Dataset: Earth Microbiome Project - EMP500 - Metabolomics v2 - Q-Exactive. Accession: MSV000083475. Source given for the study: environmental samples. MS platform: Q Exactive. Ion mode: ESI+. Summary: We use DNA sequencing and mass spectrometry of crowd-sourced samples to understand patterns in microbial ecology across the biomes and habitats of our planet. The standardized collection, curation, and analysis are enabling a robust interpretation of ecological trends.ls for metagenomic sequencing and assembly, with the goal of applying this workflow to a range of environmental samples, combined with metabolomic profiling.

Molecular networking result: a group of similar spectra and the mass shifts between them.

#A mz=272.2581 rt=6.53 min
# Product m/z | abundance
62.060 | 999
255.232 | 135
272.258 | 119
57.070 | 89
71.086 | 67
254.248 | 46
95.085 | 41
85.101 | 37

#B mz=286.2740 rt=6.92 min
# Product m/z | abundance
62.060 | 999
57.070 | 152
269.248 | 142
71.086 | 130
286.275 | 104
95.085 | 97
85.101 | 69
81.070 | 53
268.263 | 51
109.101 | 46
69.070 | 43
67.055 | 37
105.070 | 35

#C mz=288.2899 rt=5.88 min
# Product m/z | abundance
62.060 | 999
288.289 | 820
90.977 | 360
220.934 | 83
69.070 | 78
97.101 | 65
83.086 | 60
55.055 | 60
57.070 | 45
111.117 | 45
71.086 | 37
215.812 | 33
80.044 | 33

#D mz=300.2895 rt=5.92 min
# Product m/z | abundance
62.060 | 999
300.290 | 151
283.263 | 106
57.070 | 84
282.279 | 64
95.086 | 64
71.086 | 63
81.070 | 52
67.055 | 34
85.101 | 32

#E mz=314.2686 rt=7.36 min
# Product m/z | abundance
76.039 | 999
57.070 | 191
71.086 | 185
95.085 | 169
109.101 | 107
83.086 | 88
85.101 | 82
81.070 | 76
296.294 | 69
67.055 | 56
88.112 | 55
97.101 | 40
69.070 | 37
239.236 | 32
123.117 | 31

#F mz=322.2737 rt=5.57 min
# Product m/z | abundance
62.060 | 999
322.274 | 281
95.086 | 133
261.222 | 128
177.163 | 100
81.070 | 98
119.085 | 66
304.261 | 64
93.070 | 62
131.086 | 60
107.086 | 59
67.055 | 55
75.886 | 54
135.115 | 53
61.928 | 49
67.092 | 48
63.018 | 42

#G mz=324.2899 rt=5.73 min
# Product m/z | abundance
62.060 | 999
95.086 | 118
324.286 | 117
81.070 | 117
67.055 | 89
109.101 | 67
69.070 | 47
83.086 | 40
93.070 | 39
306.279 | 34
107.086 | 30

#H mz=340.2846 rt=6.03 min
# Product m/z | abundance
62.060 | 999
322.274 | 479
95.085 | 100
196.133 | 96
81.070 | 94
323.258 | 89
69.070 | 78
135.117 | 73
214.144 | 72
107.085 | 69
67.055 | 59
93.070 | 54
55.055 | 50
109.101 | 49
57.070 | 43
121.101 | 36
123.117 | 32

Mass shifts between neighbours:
A to D: +28.031, +C2H4
B to D: +14.015, +CH2
D to G: +24.000, +C2
D to H: +39.995, +C2O
D to E: +13.979, +O -H2
C to D: +12.000, +C
A to F: +50.016, +C4H2

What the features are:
D: The precursor loses H3N (ammonia) to 283.263. C18H37NO2, seen as [M+H]+. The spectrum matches Palmitoylethanolamide, CCCCCCCCCCCCCCCC(=O)NCCO (MSI level 2). Chain, branch and double-bond positions are not determined.
A: Level 2: Myristoyl Ethanolamide | C16H33NO2 | [M+H]+ | CCCCCCCCCCCCCC(=O)NCCO In shorthand, NAE 14:0. Chain, branch and double-bond positions are not determined.
B: Putatively Pentadecanoyl Ethanolamide (C17H35NO2, [M+H]+): C(CCCCC)CCCCCCCCC(=O)NCCO Chain isomers are possible.
G: Fragments: 109.101 C8H13+, 95.086 C7H11+, 81.070 C6H9+, 69.070 C5H9+, 67.055 C5H7+, 62.060 C2H8NO+. Lipid NAE 18:2 (C20H37NO2, [M+H]+); chains and positions are not fixed. Confidence 0.98.
H: Main product ions: 322.274 C20H36NO2+, 196.133 C11H18NO2+, 95.085 C7H11+, 62.060 C2H8NO+. The ion is C20H38NO3+. Likely class: Organonitrogen compounds. Confidence 1.00.
E: [M+H]+ of N-palmitoylglycine (C18H35NO3); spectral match. C(CCCCCCC)CCCCCCCC(=O)NCC(=O)O Chain isomers are possible.
C: The ion is C17H38NO2+.
F: Lipid: NAE 18:3 (C20H35NO2, [M+H]+).
